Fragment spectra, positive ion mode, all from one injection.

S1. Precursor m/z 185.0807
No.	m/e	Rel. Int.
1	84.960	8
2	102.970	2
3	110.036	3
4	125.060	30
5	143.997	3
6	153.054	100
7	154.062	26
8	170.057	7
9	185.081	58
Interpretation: Putatively 3,4,5-Trimethoxyphenol (C9H12O4, [M+H]+): O(C)c1cc(O)cc(OC)c1OC. Compound class: Benzenoids > Phenols. RT 137 s.
Peaks:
125.060: C7H9O2+ (loss of C2H4O2)
153.054: C8H9O3+ (loss of CH4O)
154.062: C8H10O3+•
185.081: C9H13O4+ precursor

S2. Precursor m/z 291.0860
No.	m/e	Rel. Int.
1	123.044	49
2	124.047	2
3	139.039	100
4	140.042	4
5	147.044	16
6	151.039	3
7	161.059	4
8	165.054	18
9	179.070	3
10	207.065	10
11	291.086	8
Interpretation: [M+H]+ of epicatechin (C15H14O6); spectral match. Oc1cc(O)c2c(c1)OC(c1ccc(O)c(O)c1)C(O)C2 Ambiguous: 3`,4,4`,5,7-Pentahydroxyflavan (Oc1cc(O)c2c(c1)OC(c1ccc(O)c(O)c1)CC2O) fits too. (Flavonoids). RT 93 s.
Peaks:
123.044: C7H7O2+ (loss of C8H8O4)
139.039: C7H7O3+ (loss of C8H8O3)
147.044: C9H7O2+ (loss of C6H8O4)
151.039: C8H7O3+ (loss of C7H8O3)
161.059: C10H9O2+ (loss of C5H6O4)
165.054: C9H9O3+ (loss of C6H6O3)
179.070: C10H11O3+ (loss of C5H4O3)
207.065: C11H11O4+ (loss of C4H4O2)
291.086: C15H15O6+ precursor

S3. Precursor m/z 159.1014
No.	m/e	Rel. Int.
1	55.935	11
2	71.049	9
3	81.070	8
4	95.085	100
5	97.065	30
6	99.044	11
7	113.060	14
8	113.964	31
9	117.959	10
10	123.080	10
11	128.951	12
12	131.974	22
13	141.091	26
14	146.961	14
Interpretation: C8H15O3+; most likely C8H14O3 as [M+H]+. No structure assigned. Estimated probability 0.93. RT 82 s.
Peaks:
71.049: C4H7O+ (loss of C4H8O2)
81.070: C6H9+ (loss of C2H6O3)
95.085: C7H11+ (loss of CH2O2 + H2O)
97.065: C6H9O+ (loss of C2H6O2)
99.044: C5H7O2+ (loss of C3H8O)
113.060: C6H9O2+ (loss of C2H6O)
123.080: C8H11O+ (loss of 2 H2O)
141.091: C8H13O2+ (loss of H2O)

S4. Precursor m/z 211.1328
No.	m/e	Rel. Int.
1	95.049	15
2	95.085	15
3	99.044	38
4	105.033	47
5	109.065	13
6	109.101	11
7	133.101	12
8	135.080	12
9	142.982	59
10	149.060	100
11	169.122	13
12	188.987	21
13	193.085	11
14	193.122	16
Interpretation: C12H19O3+; most likely C12H18O3 as [M+H]+. No structure assigned. Estimated probability 0.92. RT 108 s.
Peaks:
95.049: C6H7O+ (loss of C6H12O2)
95.085: C7H11+ (loss of C5H8O3)
99.044: C5H7O2+ (loss of C7H12O)
105.033: C7H5O+ (loss of C5H14O2)
109.065: C7H9O+ (loss of C5H10O2)
109.101: C8H13+ (loss of C4H6O3)
133.101: C10H13+ (loss of C2H6O3)
135.080: C9H11O+ (loss of C3H8O2)
149.060: C9H9O2+ (loss of C3H10O)
169.122: C10H17O2+ (loss of C2H2O)
193.122: C12H17O2+ (loss of H2O)

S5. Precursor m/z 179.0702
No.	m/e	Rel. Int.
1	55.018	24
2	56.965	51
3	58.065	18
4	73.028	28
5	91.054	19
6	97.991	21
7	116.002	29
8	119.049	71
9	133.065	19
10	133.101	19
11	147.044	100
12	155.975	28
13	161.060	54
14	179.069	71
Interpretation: C10H11O3+; most likely C10H10O3 as [M+H]+. No structure assigned. Estimated probability 0.96. RT 101 s.
Candidates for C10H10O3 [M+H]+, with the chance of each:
Coniferyl aldehyde, COc1cc(C=CC=O)ccc1O: 16%
3-(3-hydroxy-4-methoxyphenyl)prop-2-enal, COc1ccc(C=CC=O)cc1O: 5%
Methyl 4-hydroxycinnamate, COC(=O)C=Cc1ccc(O)cc1: 5%
something else: 74%
Peaks:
55.018: C3H3O+ (loss of C7H8O2)
73.028: C3H5O2+ (loss of C7H6O)
91.054: C7H7+ (loss of C3H4O3)
119.049: C8H7O+ (loss of C2H4O2)
133.065: C9H9O+ (loss of CH2O2)
147.044: C9H7O2+ (loss of CH4O)
161.060: C10H9O2+ (loss of H2O)
179.069: C10H11O3+ precursor

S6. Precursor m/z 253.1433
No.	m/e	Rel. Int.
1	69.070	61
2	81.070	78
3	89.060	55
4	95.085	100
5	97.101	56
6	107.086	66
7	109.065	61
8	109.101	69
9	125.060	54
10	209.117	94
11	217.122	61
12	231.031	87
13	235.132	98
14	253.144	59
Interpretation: Ion formula C14H21O4+; adduct and structure open. Estimated probability 0.99. RT 76 s.
Peaks:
69.070: C5H9+ (loss of C9H12O4)
81.070: C6H9+ (loss of C8H12O4)
95.085: C7H11+ (loss of C7H10O4)
97.101: C7H13+ (loss of C7H8O4)
107.086: C8H11+ (loss of C6H10O4)
109.065: C7H9O+ (loss of C7H12O3)
109.101: C8H13+ (loss of C6H8O4)
125.060: C7H9O2+ (loss of C7H12O2)
209.117: C12H17O3+ (loss of C2H4O)
217.122: C14H17O2+ (loss of 2 H2O)
235.132: C14H19O3+ (loss of H2O)
253.144: C14H21O4+ precursor

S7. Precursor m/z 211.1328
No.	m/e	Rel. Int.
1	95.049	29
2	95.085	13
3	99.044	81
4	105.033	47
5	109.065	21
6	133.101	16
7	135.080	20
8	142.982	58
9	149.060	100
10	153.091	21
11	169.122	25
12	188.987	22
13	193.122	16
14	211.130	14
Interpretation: C12H19O3+; most likely C12H18O3 as [M+H]+. No structure assigned. Estimated probability 0.93. RT 131 s.
Peaks:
95.049: C6H7O+ (loss of C6H12O2)
95.085: C7H11+ (loss of C5H8O3)
99.044: C5H7O2+ (loss of C7H12O)
105.033: C7H5O+ (loss of C5H14O2)
109.065: C7H9O+ (loss of C5H10O2)
133.101: C10H13+ (loss of C2H6O3)
135.080: C9H11O+ (loss of C3H8O2)
149.060: C9H9O2+ (loss of C3H10O)
153.091: C9H13O2+ (loss of C3H6O)
169.122: C10H17O2+ (loss of C2H2O)
193.122: C12H17O2+ (loss of H2O)

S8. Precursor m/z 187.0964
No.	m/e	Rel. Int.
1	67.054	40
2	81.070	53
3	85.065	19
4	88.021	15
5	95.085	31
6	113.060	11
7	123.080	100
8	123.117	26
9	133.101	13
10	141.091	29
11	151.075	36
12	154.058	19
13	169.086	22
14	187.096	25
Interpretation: Ion formula C9H15O4+; adduct and structure open. Estimated probability 1.00. RT 112 s.
Peaks:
67.054: C5H7+ (loss of C4H8O4)
81.070: C6H9+ (loss of C3H6O4)
85.065: C5H9O+ (loss of C4H6O3)
95.085: C7H11+ (loss of C2H4O4)
113.060: C6H9O2+ (loss of C3H6O2)
123.080: C8H11O+ (loss of CH2O2 + H2O)
141.091: C8H13O2+ (loss of CH2O2)
151.075: C9H11O2+ (loss of 2 H2O)
169.086: C9H13O3+ (loss of H2O)
187.096: C9H15O4+ precursor

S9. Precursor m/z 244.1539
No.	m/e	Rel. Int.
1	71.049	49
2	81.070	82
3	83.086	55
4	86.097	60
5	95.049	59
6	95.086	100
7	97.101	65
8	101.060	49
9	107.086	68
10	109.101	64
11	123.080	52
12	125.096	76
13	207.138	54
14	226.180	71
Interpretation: Ion formula C12H22NO4+; adduct and structure open. Estimated probability 0.96. RT 123 s.
Peaks:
71.049: C4H7O+ (loss of C8H15NO3)
81.070: C6H9+ (loss of C6H13NO4)
83.086: C6H11+ (loss of C6H11NO4)
95.049: C6H7O+ (loss of C6H15NO3)
95.086: C7H11+ (loss of C5H11NO4)
97.101: C7H13+ (loss of C5H9NO4)
101.060: C5H9O2+ (loss of C7H13NO2)
107.086: C8H11+ (loss of C4H11NO4)
109.101: C8H13+ (loss of C4H9NO4)
123.080: C8H11O+ (loss of C4H11NO3)

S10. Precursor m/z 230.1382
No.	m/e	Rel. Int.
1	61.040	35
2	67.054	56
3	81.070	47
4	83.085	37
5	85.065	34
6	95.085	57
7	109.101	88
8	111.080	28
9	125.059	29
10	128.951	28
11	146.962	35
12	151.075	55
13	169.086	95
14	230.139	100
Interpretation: C11H20NO4+; most likely C11H16O4 as [M+NH4]+. No structure assigned. Estimated probability 0.98. RT 74 s.
Peaks:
67.054: C5H7+ (loss of C6H13NO4)
81.070: C6H9+ (loss of C5H11NO4)
83.085: C6H11+ (loss of C5H9NO4)
85.065: C5H9O+ (loss of C6H11NO3)
95.085: C7H11+ (loss of C4H9NO4)
109.101: C8H13+ (loss of C3H7NO4)
111.080: C7H11O+ (loss of C4H9NO3)
125.059: C7H9O2+ (loss of C4H11NO2)
151.075: C9H11O2+ (loss of C2H9NO2)
169.086: C9H13O3+ (loss of C2H7NO)
230.139: C11H20NO4+ precursor

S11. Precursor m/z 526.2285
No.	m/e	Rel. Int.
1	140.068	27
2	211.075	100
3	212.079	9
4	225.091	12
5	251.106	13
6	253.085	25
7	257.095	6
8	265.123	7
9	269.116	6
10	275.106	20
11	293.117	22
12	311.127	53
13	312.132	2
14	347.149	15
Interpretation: C25H36NO11+; most likely C25H32O11 as [M+NH4]+. No structure assigned. Class: Diarylheptanoids. Estimated probability 0.98. RT 134 s.
Peaks:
211.075: C14H11O2+
225.091: C15H13O2+
251.106: C17H15O2+
253.085: C16H13O3+
257.095: C19H13O+
265.123: C18H17O2+
269.116: C17H17O3+
275.106: C19H15O2+
347.149: C19H23O6+ (loss of C6H13NO5)

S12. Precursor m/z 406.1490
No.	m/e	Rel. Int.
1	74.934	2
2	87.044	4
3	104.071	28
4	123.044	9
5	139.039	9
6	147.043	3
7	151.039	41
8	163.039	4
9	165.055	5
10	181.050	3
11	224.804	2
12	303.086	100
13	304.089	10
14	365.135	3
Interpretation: C20H24NO8+; most likely C20H23NO8 as [M+H]+. No structure assigned. Class: Flavonoids. Estimated probability 0.95. RT 79 s.
Candidates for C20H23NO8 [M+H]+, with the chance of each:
O=C(O)CCCNCc1c(O)cc(O)c2c1OC(c1ccc(O)c(O)c1)C(O)C2 (in silico): 20%
something else: 80%
Peaks:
104.071: C4H10NO2+
123.044: C7H7O2+
139.039: C7H7O3+
151.039: C8H7O3+
163.039: C9H7O3+
165.055: C9H9O3+
303.086: C16H15O6+ (loss of C4H9NO2)

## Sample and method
Source given for the study: built environment
MS platform: Q Exactive
Run details: setting: research building; surface location: water_fountain; material: metal surface swab; method: C18 positive ESI Q Exactive Plus; extract: 50% ethanol
Data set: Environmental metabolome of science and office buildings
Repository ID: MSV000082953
